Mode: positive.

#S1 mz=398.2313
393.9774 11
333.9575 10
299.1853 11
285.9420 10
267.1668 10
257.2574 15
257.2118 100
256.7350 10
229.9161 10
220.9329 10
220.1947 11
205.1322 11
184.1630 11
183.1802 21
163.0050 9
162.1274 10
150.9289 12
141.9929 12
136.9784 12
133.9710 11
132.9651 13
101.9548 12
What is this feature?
Level 3: LPE 12:0 | C17H36NO7P | [M+H]+. Observed at 295 s.
Fragment ions: 162.1274 C11H16N+ | 257.2118 C15H29O3+

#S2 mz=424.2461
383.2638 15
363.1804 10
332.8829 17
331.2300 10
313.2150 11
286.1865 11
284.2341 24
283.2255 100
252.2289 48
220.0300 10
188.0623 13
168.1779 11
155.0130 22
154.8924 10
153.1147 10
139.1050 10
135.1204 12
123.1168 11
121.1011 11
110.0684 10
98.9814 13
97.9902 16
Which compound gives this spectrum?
lysophosphatidylethanolamine; LPE 14:1; C19H38NO7P; [M+H]+. Double-bond position and branching are not determined. Observed at 308 s.
Fragment ions: 121.1011 C9H13+ | 123.1168 C9H15+ | 283.2255 C17H31O3+ | 313.2150 C14H34O5P+

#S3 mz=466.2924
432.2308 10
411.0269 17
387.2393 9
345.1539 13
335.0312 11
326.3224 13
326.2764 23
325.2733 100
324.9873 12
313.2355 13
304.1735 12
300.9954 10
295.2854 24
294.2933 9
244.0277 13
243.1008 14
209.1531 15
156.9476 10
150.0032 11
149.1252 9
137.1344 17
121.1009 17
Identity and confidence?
Lipid: LPE 17:1 (C22H44NO7P, [M+H]+). Double-bond position and branching are not determined. Observed at 351 s.
Fragment ions: 121.1009 C9H13+ | 209.1531 C13H21O2+ | 313.2355 C18H33O4+ | 325.2733 C20H37O3+

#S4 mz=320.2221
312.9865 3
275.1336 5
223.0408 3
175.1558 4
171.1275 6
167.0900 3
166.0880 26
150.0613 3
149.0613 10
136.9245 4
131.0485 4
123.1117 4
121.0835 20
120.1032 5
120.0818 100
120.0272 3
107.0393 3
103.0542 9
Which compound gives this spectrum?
C19H29NO3, seen as [M+H]+. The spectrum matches Phe-C10:0, CCCCCCCCCC(=O)NC(Cc1ccccc1)C(=O)O (MSI level 2). Observed at 354 s.
Fragment ions: 103.0542 C8H7+ | 120.0818 C8H10N+ phenylalanine immonium | 131.0485 C9H7O+

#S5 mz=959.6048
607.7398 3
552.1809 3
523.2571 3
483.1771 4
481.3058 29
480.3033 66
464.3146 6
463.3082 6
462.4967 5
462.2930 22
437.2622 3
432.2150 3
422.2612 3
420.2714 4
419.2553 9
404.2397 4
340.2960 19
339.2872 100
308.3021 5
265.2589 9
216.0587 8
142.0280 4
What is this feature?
Ion formula C46H93N2O14P2+; adduct and structure open. Observed at 368 s.
Fragment ions: 339.2872 C21H39O3+

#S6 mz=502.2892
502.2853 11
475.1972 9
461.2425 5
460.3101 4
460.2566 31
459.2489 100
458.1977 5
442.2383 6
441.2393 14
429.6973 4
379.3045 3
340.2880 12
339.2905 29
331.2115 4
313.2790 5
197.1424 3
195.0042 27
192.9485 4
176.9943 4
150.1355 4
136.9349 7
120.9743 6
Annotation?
Ion C23H46NNaO7P+, likely [M+Na]+ of C23H46NO7P; structure open. Observed at 368 s.
Fragment ions: 339.2905 C21H39O3+ | 441.2393 C21H39NaO6P+ loss of C2H7NO | 459.2489 C21H41NaO7P+ loss of C2H5N | 502.2853 precursor

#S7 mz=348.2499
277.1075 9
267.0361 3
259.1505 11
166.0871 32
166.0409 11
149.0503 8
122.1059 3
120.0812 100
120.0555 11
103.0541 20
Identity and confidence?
Ion formula C21H34NO3+; adduct and structure open. Observed at 392 s.
Fragment ions: 103.0541 C8H7+ | 120.0812 C8H10N+ | 166.0871 C9H12NO2+

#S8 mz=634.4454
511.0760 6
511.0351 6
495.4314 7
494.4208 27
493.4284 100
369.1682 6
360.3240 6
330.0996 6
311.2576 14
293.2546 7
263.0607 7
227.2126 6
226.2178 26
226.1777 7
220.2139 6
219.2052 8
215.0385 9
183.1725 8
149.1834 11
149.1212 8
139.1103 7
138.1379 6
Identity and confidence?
phosphatidylethanolamine; PE 28:1; C33H64NO8P; [M+H]+. Observed at 495 s.
Fragment ions: 226.2178 C14H28NO+ | 311.2576 C19H35O3+ | 369.1682 C15H30O8P+ | 493.4284 C31H57O4+ | 494.4208 C30H56NO4+

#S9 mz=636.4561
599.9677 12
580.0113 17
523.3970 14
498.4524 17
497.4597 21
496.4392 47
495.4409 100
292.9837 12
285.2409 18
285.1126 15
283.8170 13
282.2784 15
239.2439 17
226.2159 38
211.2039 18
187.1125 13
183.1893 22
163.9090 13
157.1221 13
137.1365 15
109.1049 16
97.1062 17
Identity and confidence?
Fragments are those of a phosphatidylethanolamine. Mass fits PE 28:0, C33H66NO8P, as [M+H]+. Observed at 527 s.
Fragment ions: 157.1221 C9H17O2+ | 187.1125 C13H15O+ | 226.2159 C14H28NO+ | 282.2784 C18H36NO+ | 285.2409 C17H33O3+ | 495.4409 C31H59O4+ | 496.4392 C30H58NO4+ | 497.4597 C31H61O4+ | 498.4524 C30H60NO4+

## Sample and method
Organism or sample type: Vibrio mediterranei
Mass spectrometer: maXis
Sample metadata: setting: 28 °C; material: bacterial culture; method: C18 reversed phase, ESI positive, maXis Q-TOF; treatment: monoculture
Data set: Metabolomes from O. patagonica - V. mediterranei - V. coralliilyticus co-cultures
